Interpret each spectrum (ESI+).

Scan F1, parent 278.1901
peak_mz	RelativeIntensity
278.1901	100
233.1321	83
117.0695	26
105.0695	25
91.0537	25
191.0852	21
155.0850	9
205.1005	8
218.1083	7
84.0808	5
Ion formula C20H24N+; adduct and structure open. Class: Dibenzocycloheptenes. Confidence 1.00. Eluted at 10.6 min.
Assigned peaks: 278.1901 precursor | 233.1321 C18H17+ loss of C2H7N | 205.1005 C16H13+ loss of C4H11N | 191.0852 C15H11+ loss of C5H13N | 155.0850 C12H11+ | 117.0695 C9H9+ | 105.0695 C8H9+ | 91.0537 C7H7+ | 84.0808 C5H10N+

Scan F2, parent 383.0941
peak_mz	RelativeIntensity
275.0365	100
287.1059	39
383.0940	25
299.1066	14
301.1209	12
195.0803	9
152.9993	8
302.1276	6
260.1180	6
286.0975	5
Ion C21H19O5S+, likely [M+H]+ of C21H18O5S; structure open. Class: Benzene and substituted derivatives. Confidence 0.95. Eluted at 10.7 min.
Ranked candidates for C21H18O5S [M+H]+: CC1=CC(=C(c2ccc(O)c(C)c2)c2ccccc2S(=O)(=O)O)C=CC1=O (0.20) | CC1=CC(=O)C=CC1=C(c1ccc(O)cc1C)c1ccccc1S(=O)(=O)O (0.12) | cresol red, Cc1cc(C2(c3ccc(O)c(C)c3)OS(=O)(=O)c3ccccc32)ccc1O (0.03) | something else (0.65)
Assigned peaks: 383.0940 precursor | 301.1209 C21H17O2+ loss of H2O3S | 299.1066 C21H15O2+ loss of H4O3S | 287.1059 C20H15O2+ loss of CH4O3S | 275.0365 C14H11O4S+ | 195.0803 C14H11O+ | 152.9993 C7H5O2S+

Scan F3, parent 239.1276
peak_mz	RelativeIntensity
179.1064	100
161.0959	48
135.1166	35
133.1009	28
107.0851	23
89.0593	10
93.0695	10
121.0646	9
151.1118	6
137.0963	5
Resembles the [M+H]+ spectrum of Loliolide (CC1(C)CC(O)CC2(C)OC(=O)C=C12, m/z 197.1172); the precursor differs by +C2H2O. (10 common, 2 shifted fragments) So [M+H]+ of C13H18O4. Suggests an acetyl group added. The scaffold is a hypothesis. Eluted at 11.0 min.
Assigned peaks: 179.1064 C11H15O2+ loss of C2H4O2 | 161.0959 C11H13O+ loss of C2H6O3 | 151.1118 C10H15O+ loss of C3H4O3 | 137.0963 C9H13O+ | 135.1166 C10H15+ | 133.1009 C10H13+ | 121.0646 C8H9O+ | 107.0851 C8H11+ | 93.0695 C7H9+

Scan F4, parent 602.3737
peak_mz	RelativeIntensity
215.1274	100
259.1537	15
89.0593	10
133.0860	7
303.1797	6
Ion C27H56NO13+, likely [M+NH4]+ of C27H52O13; structure open. Confidence 0.98. Eluted at 11.1 min.
Ranked candidates for C27H52O13 [M+NH4]+: O=C(O)CCCCCCCC(=O)OCCOCCOCCOCCOCCOCCOCCOCCOCCO (in silico) (0.15) | O=C(CCCCCCCC(=O)OCCOCCOCCOCCOCCO)OCCOCCOCCOCCO (in silico) (0.07) | something else (0.78)
Assigned peaks: 303.1797 C15H27O6+ | 259.1537 C13H23O5+ | 215.1274 C11H19O4+ | 133.0860 C6H13O3+ | 89.0593 C4H9O2+

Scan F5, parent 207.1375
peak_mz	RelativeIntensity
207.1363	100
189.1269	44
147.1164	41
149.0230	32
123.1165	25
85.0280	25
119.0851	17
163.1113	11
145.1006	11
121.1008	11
Ion formula C13H19O2+; adduct and structure open. Confidence 1.00. Eluted at 11.2 min.
Assigned peaks: 207.1363 precursor | 189.1269 C13H17O+ loss of H2O | 163.1113 C11H15O+ loss of C2H4O | 147.1164 C11H15+ loss of C2H4O2 | 145.1006 C11H13+ loss of C2H6O2 | 123.1165 C9H15+ loss of C4H4O2 | 121.1008 C9H13+ loss of C4H6O2 | 119.0851 C9H11+ loss of C4H8O2 | 85.0280 C4H5O2+

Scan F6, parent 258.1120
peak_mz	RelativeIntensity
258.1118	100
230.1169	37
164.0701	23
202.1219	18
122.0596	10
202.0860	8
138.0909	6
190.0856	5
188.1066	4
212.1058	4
Ion formula C15H16NO3+; adduct and structure open. Confidence 0.99. Eluted at 11.3 min.
Assigned peaks: 258.1118 precursor | 230.1169 C14H16NO2+ loss of CO | 212.1058 C14H14NO+ loss of CH2O2 | 202.1219 C13H16NO+ loss of C2O2 | 202.0860 C12H12NO2+ loss of C3H4O | 190.0856 C11H12NO2+ loss of C4H4O | 188.1066 C12H14NO+ loss of C3H2O2 | 164.0701 C9H10NO2+ loss of C6H6O | 138.0909 C8H12NO+ | 122.0596 C7H8NO+

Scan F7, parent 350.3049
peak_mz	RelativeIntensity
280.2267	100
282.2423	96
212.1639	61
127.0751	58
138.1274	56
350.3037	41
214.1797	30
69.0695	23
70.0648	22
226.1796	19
Ion formula C22H40NO2+; adduct and structure open. Confidence 0.99. Eluted at 11.4 min.
Assigned peaks: 350.3037 precursor | 282.2423 C17H32NO2+ loss of C5H8 | 280.2267 C17H30NO2+ loss of C5H10 | 226.1796 C13H24NO2+ | 214.1797 C12H24NO2+ | 212.1639 C12H22NO2+ | 138.1274 C9H16N+ | 127.0751 C7H11O2+ | 70.0648 C4H8N+ | 69.0695 C5H9+

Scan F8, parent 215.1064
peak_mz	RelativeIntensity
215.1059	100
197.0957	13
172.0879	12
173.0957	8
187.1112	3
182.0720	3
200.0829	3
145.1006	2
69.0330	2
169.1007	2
Ion formula C14H15O2+; adduct and structure open. Confidence 1.00. Eluted at 11.8 min.
Assigned peaks: 215.1059 precursor | 200.0829 C13H12O2+• | 197.0957 C14H13O+ loss of H2O | 187.1112 C13H15O+ loss of CO | 182.0720 C13H10O+• | 173.0957 C12H13O+ loss of C2H2O | 172.0879 C12H12O+• | 169.1007 C13H13+ loss of CH2O2 | 145.1006 C11H13+ loss of C3H2O2 | 69.0330 C4H5O+

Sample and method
Source given for the study: environmental samples
Acquired on: Q Exactive
Study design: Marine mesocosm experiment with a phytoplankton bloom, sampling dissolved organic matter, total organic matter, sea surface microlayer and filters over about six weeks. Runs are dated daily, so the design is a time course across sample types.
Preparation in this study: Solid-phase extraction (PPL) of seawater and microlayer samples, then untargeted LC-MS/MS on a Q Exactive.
Setting: seaspray mesocosm
Material: sea surface microlayer
Extract: solid-phase extraction (PPL)
Study: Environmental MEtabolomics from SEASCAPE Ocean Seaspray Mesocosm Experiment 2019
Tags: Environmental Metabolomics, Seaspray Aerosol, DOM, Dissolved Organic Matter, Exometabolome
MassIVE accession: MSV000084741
